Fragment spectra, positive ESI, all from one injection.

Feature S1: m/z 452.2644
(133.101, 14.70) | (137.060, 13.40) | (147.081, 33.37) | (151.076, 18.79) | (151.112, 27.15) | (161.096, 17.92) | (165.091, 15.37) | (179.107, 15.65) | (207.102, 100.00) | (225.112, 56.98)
Fragment formulas: 225.112 C12H17O4+, 207.102 C12H15O3+, 151.112 C10H15O+, 147.081 C10H11O+. Ion C24H38NO7+, likely [M+NH4]+ of C24H34O7; structure open. Retention time: 552 s.

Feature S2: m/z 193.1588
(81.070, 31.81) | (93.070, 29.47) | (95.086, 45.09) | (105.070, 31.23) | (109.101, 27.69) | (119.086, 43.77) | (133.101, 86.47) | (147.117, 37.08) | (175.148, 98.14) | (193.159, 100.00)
Peaks explained: 175.148 C13H19+, 119.086 C9H11+, 95.086 C7H11+. The ion is C13H21O+. Possibly formed in the source. Retention time: 552 s.

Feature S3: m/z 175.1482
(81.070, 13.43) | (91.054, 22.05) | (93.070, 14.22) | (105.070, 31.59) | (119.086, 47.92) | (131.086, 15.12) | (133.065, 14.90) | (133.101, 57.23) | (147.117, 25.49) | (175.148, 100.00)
Main product ions: 147.117 C11H15+, 131.086 C10H11+, 119.086 C9H11+, 105.070 C8H9+, 93.070 C7H9+, 91.054 C7H7+. The ion is C13H19+. Possibly formed in the source. Retention time: 553 s.

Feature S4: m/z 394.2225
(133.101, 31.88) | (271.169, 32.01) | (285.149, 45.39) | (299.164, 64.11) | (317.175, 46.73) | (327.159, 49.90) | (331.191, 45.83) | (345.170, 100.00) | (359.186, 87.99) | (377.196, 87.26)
Ion C21H32NO6+, likely [M+NH4]+ of C21H28O6; structure open. Retention time: 553 s.

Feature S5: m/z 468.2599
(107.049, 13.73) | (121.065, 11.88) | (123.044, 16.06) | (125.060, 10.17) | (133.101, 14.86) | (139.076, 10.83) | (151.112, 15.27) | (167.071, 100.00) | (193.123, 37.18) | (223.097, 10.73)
Main product ions: 193.123 C12H17O2+, 167.071 C9H11O3+. Ion C24H38NO8+, likely [M+NH4]+ of C24H34O8; structure open. Retention time: 554 s.

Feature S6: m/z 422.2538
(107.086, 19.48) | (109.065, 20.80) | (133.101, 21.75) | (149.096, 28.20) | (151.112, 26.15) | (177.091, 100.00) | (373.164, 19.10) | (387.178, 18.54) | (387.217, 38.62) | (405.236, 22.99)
Ion C23H36NO6+, likely [M+NH4]+ of C23H32O6; structure open. Retention time: 554 s.

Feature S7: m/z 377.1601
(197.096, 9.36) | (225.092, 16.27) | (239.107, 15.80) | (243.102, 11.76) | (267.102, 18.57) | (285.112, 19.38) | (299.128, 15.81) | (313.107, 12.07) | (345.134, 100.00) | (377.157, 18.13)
Peaks explained: 345.134 C19H21O6+, 285.112 C17H17O4+, 267.102 C17H15O3+. Ion C20H25O7+, likely [M+H]+ of C20H24O7; structure open. Retention time: 555 s.

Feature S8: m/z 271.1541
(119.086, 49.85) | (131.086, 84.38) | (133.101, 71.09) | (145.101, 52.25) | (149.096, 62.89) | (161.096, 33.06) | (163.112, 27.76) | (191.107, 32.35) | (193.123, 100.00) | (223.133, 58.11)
Peaks explained: 223.133 C13H19O3+, 193.123 C12H17O2+, 149.096 C10H13O+, 131.086 C10H11+. The ion is C14H23O5+. Retention time: 556 s.

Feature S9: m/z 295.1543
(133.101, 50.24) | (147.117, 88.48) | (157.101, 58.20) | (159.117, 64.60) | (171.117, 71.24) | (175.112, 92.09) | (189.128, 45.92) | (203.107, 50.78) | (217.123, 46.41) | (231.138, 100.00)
Fragment formulas: 231.138 C15H19O2+, 175.112 C12H15O+, 147.117 C11H15+. Ion C16H23O5+, likely [M+H]+ of C16H22O5; structure open. Retention time: 558 s.

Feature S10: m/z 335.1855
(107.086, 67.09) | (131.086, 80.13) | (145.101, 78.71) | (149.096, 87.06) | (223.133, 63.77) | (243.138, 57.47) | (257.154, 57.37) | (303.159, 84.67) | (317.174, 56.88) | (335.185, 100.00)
Fragments: 303.159 C18H23O4+, 149.096 C10H13O+, 131.086 C10H11+, 107.086 C8H11+. The ion is C19H27O5+. Retention time: 558 s.

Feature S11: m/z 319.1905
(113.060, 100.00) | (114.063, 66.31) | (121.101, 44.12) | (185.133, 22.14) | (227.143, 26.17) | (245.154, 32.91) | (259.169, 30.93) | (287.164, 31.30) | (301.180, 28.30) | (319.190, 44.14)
Peaks explained: 301.180 C19H25O3+, 287.164 C18H23O3+, 259.169 C17H23O2+, 245.154 C16H21O2+, 121.101 C9H13+, 113.060 C6H9O2+. The ion is C19H27O4+. Retention time: 559 s.

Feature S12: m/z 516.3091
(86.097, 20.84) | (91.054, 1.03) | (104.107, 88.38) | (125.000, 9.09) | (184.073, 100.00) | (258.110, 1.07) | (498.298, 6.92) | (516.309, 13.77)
Peaks explained: 184.073 C5H15NO4P+, 104.107 C5H14NO+. Level 3: LPC 18:4 | C26H46NO7P | [M+H]+. The chain is known only by its carbons and double bonds. Retention time: 559 s.

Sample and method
Source given for the study: Ocean Environmental Samples
Acquired on: Q Exactive
Setting: ocean, CCE P2107 cruise
Method: Q Exactive
Project: 220420 CCEP2107JA EnvMetabOrbi
Keywords: Ocean
MassIVE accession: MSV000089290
